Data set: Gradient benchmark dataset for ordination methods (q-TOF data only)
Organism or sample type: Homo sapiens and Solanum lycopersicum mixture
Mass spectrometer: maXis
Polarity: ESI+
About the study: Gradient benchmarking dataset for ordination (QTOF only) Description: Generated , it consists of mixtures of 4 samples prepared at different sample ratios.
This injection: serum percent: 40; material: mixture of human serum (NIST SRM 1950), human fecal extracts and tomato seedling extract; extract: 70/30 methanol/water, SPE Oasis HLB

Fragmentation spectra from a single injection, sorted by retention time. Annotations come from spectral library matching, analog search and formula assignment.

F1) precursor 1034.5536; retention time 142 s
strong (>30%): 1034.556 [C50H84NO21+ (precursor)]
medium (5-30%): 416.353
weak (<5%): 145.049 [C6H9O4+] 163.060 [C6H11O5+] 255.211 273.222 398.343 417.357 435.275 [C28H37NO3+•] 578.406 [C33H56NO7+]
What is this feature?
Tentative: Tomatine (C50H83NO21, [M+H]+), OC1COC(OC2C(O)C(CO)OC(OC3C(CO)OC(OC4CCC5(C)C(CCC6C5CCC5(C)C6CC6OC7(CCC(C)CN7)C(C)C65)C4)C(O)C3O)C2OC2OC(CO)C(O)C(O)C2O)C(O)C1O, or a close isomer. Class: Lipids and lipid-like molecules > Steroids and steroid derivatives.

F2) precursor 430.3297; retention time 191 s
strong (>30%): 412.321 [C27H42NO2+ loss of H2O]
medium (5-30%): 112.075 [C6H10NO+] 121.097 161.132 [C12H17+] 213.163 [C16H21+] 271.206 337.251 [C24H33O+ loss of C3H11NO2] 413.325 414.333 415.345
Which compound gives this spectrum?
The ion is C27H44NO3+. Estimated probability 0.96.
